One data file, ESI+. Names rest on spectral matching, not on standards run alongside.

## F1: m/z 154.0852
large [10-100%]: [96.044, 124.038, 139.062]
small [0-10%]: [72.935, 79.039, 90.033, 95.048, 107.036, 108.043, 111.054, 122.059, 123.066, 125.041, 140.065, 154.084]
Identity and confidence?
Likely formula C8H11NO2 ([M+H]+, ion C8H12NO2+). Likely class: Benzene and substituted derivatives. (p = 0.99). Eluted at 0.6 min.
Ranked candidates for C8H11NO2 [M+H]+: 2,5-dimethoxyaniline, COc1ccc(OC)c(N)c1: 37%; 2,4-dimethoxyaniline, COc1ccc(N)c(OC)c1: 19%; not listed: 44%

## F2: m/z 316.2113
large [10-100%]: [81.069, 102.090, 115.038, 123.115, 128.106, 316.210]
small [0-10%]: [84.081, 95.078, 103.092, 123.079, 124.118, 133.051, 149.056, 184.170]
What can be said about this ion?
Likely formula C16H29NO5 ([M+H]+, ion C16H30NO5+). Likely class: Fatty Acyls. (p = 0.91). Eluted at 2.2 min.
Ranked candidates for C16H29NO5 [M+H]+: COC(=O)CCC(=O)OCCN1C(C)(C)CC(O)CC1(C)C: 11%; CC1(C)CC(OC(=O)CCCC(=O)O)CC(C)(C)N1CCO (in silico): 3%; COC(=O)CCC(=O)OC1CC(C)(C)N(CCO)C(C)(C)C1 (in silico): 3%; not listed: 83%

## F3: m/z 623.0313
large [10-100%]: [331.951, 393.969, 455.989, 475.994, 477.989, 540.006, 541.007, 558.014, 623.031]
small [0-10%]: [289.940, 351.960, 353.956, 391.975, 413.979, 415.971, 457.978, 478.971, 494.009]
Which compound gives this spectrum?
Unknown. Eluted at 2.3 min.

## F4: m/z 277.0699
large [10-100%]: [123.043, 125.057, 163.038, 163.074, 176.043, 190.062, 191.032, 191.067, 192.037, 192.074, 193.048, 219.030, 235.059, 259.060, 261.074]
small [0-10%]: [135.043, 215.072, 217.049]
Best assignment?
Likely formula C14H12O6 ([M+H]+, ion C14H13O6+). (p = 0.94). Eluted at 2.8 min.
Ranked candidates for C14H12O6 [M+H]+: dehydrocitreoisocoumarin, CC(=O)CC(=O)Cc1cc2cc(O)cc(O)c2c(=O)o1: 24%; YWA1, CC1(O)CC(=O)c2c(cc3cc(O)cc(O)c3c2O)O1: 4%; not listed: 72%

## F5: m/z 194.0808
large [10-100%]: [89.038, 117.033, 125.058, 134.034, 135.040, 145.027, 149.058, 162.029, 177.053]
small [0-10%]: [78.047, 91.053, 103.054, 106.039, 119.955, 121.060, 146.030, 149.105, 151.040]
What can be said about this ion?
Peaks explained: 145.027 C9H5O2+, 117.033 C8H5O+, 89.038 C7H5+. C10H11NO3, [M+H]+: Ferulamide or an isomer (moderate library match). COc1cc(C=CC(N)=O)ccc1O. (Cinnamic acids and derivatives). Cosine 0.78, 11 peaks. Eluted at 2.8 min.

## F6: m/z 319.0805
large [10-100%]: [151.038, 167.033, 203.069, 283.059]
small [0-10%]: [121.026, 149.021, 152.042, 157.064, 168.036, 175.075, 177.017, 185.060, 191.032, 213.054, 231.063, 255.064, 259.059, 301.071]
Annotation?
Peaks explained: 283.059 C16H11O5+, 167.033 C8H7O4+, 151.038 C8H7O3+. Likely formula C16H14O7 ([M+H]+, ion C16H15O7+). (p = 1.00). Eluted at 2.8 min.
Ranked candidates for C16H14O7 [M+H]+: Octoketide 4b, Cc1cc(O)cc2c1C(=O)CC(O)(Cc1cc(=O)cc(O)o1)O2: 29%; Cc1cc(O)cc(O)c1C(=O)Cc1cc(O)cc(O)c1C(=O)O (in silico): 7%; not listed: 64%

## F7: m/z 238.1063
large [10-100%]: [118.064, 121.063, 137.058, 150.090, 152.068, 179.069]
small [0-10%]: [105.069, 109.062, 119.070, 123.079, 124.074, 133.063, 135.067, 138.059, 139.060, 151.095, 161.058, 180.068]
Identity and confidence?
Likely formula C12H15NO4 ([M+H]+, ion C12H16NO4+). (p = 0.97). Eluted at 2.9 min.
Ranked candidates for C12H15NO4 [M+H]+: N-Acetyl-O-methyltyrosine, COc1ccc(CC(NC(C)=O)C(=O)O)cc1: 30%; not listed: 70%

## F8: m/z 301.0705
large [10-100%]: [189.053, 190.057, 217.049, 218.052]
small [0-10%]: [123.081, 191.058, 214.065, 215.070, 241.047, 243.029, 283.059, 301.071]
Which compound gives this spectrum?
The ion is C16H13O6+. (p = 1.00). Eluted at 2.9 min.

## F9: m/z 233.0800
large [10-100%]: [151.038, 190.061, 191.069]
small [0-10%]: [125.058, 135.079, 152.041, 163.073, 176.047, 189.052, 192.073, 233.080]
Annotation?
Likely formula C13H12O4 ([M+H]+, ion C13H13O4+). Likely class: Benzopyrans. (p = 1.00). Eluted at 3.1 min.
Ranked candidates for C13H12O4 [M+H]+: Aloesone, CC(=O)Cc1cc(=O)c2c(C)cc(O)cc2o1: 22%; 2-acetonyl-5-hydroxy-7-methyl chromone, CC(=O)Cc1cc(=O)c2c(O)cc(C)cc2o1: 6%; not listed: 72%

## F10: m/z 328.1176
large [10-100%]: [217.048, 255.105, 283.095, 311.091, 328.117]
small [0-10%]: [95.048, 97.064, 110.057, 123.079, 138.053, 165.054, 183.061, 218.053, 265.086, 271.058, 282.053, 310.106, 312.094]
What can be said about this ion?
Main product ions: 311.091 C18H15O5+, 283.095 C17H15O4+, 217.048 C12H9O4+. The ion is C18H18NO5+. (p = 0.98). Eluted at 3.1 min.

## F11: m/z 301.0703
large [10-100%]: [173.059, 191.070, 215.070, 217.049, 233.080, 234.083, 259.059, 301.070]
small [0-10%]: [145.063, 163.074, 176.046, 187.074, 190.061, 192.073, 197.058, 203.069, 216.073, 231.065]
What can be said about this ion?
Fragments: 259.059 C14H11O5+, 215.070 C13H11O3+. The ion is C16H13O6+. (p = 1.00). Eluted at 3.2 min.

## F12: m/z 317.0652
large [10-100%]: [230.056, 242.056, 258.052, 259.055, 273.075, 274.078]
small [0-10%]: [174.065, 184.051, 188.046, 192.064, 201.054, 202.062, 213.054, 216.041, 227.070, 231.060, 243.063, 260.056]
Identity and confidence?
Assigned ions: 273.075 C15H13O5+, 243.063 C14H11O4+. The ion is C16H13O7+. (p = 1.00). Eluted at 3.2 min.

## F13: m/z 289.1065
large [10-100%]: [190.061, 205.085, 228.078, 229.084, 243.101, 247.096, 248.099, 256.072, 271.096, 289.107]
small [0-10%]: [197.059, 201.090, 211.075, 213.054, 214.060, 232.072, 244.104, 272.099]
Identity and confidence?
Assigned ions: 271.096 C16H15O4+, 247.096 C14H15O4+. Likely formula C16H16O5 ([M+H]+, ion C16H17O5+). (p = 0.98). Eluted at 3.2 min.

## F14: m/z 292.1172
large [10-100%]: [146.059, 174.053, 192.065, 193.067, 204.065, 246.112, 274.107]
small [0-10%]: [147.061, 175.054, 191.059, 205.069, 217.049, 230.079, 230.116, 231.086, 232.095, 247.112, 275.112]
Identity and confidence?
Fragment formulas: 274.107 C15H16NO4+, 246.112 C14H16NO3+, 204.065 C11H10NO3+, 192.065 C10H10NO3+, 174.053 C10H8NO2+, 146.059 C9H8NO+. Likely formula C15H17NO5 ([M+H]+, ion C15H18NO5+). (p = 0.96). Eluted at 3.4 min.

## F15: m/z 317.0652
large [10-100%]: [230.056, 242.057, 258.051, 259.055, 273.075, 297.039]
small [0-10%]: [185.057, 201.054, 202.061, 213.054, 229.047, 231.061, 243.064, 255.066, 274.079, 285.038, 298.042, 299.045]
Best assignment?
The ion is C16H13O7+. (p = 1.00). Eluted at 3.6 min.

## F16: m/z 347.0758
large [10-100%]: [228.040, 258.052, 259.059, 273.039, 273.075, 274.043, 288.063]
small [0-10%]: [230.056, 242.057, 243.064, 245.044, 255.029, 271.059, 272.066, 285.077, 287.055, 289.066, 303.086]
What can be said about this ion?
Likely formula C17H14O8 ([M+H]+, ion C17H15O8+). (p = 0.95). Eluted at 3.6 min.
Ranked candidates for C17H14O8 [M+H]+: COC(=O)C1=CC(=O)C=C(OC)C12OC(=O)c1c(O)cc(C)cc1O2: 14%; not listed: 86%

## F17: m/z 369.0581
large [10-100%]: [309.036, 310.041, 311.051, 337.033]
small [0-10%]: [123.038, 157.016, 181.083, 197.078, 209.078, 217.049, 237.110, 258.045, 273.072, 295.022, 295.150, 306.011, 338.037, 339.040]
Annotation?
Main product ions: 337.033 C16H10NaO7+, 311.051 C15H12NaO6+, 309.036 C15H10NaO6+. Likely formula C17H14O8 ([M+Na]+, ion C17H14NaO8+). (p = 0.96). Eluted at 3.6 min.
Ranked candidates for C17H14O8 [M+Na]+: COC(=O)c1cc(O)c2c(c1OC(C)=O)C(=O)C1=C(CC(C)O1)C2=O: 9%; COC(=O)C1(c2c(OC)oc3cccc(O)c3c2=O)OC=C(C)C1=O: 7%; Brocaenol B, COC(=O)C12Oc3cccc(O)c3C(=O)C1=C(OC)OC=C(C)C2=O: 5%; not listed: 79%

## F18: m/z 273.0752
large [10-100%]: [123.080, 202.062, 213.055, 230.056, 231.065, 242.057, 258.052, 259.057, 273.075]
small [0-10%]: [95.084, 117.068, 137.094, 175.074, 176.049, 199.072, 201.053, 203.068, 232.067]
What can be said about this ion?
Fragment formulas: 231.065 C13H11O4+, 213.055 C13H9O3+, 201.053 C12H9O3+, 175.074 C11H11O2+. The ion is C15H13O5+. Likely class: Benzopyrans. Possibly formed in the source. (p = 1.00). Eluted at 3.6 min.

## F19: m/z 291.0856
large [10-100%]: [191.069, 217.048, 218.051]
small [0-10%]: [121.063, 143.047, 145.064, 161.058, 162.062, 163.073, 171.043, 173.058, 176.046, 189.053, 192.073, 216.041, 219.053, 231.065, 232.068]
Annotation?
Main product ions: 231.065 C13H11O4+, 217.048 C12H9O4+, 191.069 C11H11O3+, 161.058 C10H9O2+. Likely formula C15H14O6 ([M+H]+, ion C15H15O6+). (p = 0.99). Eluted at 3.7 min.
Ranked candidates for C15H14O6 [M+H]+: COC(=O)CC(=O)c1c(C)cc2cc(O)cc(O)c2c1O: 12%; not listed: 88%

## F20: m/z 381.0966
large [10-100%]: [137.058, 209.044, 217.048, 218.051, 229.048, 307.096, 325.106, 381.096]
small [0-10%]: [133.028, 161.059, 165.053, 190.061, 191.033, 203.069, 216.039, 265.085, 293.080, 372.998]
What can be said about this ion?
Assigned ions: 325.106 C19H17O5+, 307.096 C19H15O4+, 229.048 C13H9O4+, 217.048 C12H9O4+, 209.044 C10H9O5+, 137.058 C8H9O2+. Likely formula C21H16O7 ([M+H]+, ion C21H17O7+). (p = 0.99). Eluted at 3.7 min.

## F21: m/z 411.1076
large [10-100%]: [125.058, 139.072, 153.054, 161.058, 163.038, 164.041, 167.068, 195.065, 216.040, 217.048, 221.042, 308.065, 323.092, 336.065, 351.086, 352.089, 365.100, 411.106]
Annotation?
Fragments: 351.086 C20H15O6+, 217.048 C12H9O4+, 195.065 C10H11O4+, 163.038 C9H7O3+. The ion is C22H19O8+. (p = 0.98). Eluted at 3.8 min.

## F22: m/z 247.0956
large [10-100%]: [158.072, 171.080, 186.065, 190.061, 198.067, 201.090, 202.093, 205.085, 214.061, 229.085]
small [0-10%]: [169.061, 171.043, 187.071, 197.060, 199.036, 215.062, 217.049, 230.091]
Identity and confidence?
Main product ions: 229.085 C14H13O3+, 205.085 C12H13O3+, 201.090 C13H13O2+, 197.060 C13H9O2+, 171.080 C12H11O+, 171.043 C11H7O2+. Likely formula C14H14O4 ([M+H]+, ion C14H15O4+). (p = 0.94). Eluted at 3.8 min.
Ranked candidates for C14H14O4 [M+H]+: Torachrysone, COc1cc(O)c2c(O)c(C(C)=O)c(C)cc2c1: 11%; COc1cc(OC)c2c(O)c(C(C)=O)ccc2c1 (in silico): 9%; 1-(1-hydroxy-3,8-dimethoxynaphthalen-2-yl)ethanone, COc1cc2cccc(OC)c2c(O)c1C(C)=O: 5%; not listed: 75%

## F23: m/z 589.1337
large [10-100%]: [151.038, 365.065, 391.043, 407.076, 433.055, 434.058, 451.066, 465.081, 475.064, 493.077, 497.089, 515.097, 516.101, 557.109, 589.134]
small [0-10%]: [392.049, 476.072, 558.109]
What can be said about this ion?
Not annotated. Eluted at 3.9 min.

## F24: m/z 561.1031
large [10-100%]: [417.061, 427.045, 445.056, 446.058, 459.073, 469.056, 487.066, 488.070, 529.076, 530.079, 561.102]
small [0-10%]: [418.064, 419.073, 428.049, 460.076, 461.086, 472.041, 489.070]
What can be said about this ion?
Main product ions: 529.076 C28H17O11+, 487.066 C26H15O10+, 445.056 C24H13O9+, 417.061 C23H13O8+. Likely formula C29H20O12 ([M+H]+, ion C29H21O12+). (p = 0.92). Eluted at 3.9 min.

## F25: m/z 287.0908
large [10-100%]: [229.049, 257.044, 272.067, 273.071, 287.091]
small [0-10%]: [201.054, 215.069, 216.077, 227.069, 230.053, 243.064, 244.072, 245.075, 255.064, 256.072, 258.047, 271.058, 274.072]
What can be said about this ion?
The ion is C16H15O5+. (p = 1.00). Eluted at 4.0 min.

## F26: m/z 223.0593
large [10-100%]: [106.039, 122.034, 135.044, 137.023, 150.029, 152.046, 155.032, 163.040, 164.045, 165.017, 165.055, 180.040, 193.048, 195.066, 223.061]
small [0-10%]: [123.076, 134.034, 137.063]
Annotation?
The ion is C11H11O5+. Likely class: Benzene and substituted derivatives. (p = 1.00). Eluted at 4.1 min.

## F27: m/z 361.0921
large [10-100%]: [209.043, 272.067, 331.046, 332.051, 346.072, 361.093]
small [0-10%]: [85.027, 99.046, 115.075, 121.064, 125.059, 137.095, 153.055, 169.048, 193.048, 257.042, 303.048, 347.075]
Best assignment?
Peaks explained: 331.046 C16H11O8+, 303.048 C15H11O7+, 209.043 C10H9O5+, 193.048 C10H9O4+, 125.059 C7H9O2+, 115.075 C6H11O2+. Likely formula C18H16O8 ([M+H]+, ion C18H17O8+). (p = 0.96). Eluted at 4.4 min.
Ranked candidates for C18H16O8 [M+H]+: Sideritoflavone, COc1c(OC)c(O)c2c(=O)cc(-c3ccc(O)c(O)c3)oc2c1OC: 15%; COc1cc(-c2cc(=O)c3c(O)cc(O)c(OC)c3o2)cc(OC)c1O: 6%; not listed: 79%

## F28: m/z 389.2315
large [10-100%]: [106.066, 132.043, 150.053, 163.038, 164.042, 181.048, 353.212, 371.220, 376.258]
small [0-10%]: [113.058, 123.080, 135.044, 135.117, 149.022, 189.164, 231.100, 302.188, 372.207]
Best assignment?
Likely formula C23H32O5 ([M+H]+, ion C23H33O5+). (p = 0.92). Eluted at 4.4 min.
Ranked candidates for C23H32O5 [M+H]+: Mer-NF5003E, CC1CCC2C(C)(C)C(O)CCC2(C)C12Cc1c(O)cc(CO)c(C=O)c1O2: 10%; Myrothecisin D, CC1CCC2C(=CCC(O)C2(C)C)C1(C)Cc1c(O)cc(CO)c(C=O)c1O: 9%; CC1CCC2C(C)(C)C(O)CCC2(C)C12Cc1c(cc(CO)c(C=O)c1O)O2: 9%; not listed: 72%

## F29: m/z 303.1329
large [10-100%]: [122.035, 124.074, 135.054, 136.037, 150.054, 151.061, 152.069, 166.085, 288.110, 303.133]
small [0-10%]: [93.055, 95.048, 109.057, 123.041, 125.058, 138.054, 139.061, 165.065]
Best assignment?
The ion is C16H19N2O4+. (p = 0.99). Eluted at 4.5 min.

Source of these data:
Listed for the study as a whole: Acremonium antarcticum, Acremonium blochii, Acremonium furcatum, Acremonium persicinum
MS platform: impact HD
Preparation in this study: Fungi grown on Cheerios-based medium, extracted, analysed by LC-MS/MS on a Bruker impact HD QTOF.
Medium: Cheerios-based medium
Method: LC-MS/MS, Bruker impact HD
Study: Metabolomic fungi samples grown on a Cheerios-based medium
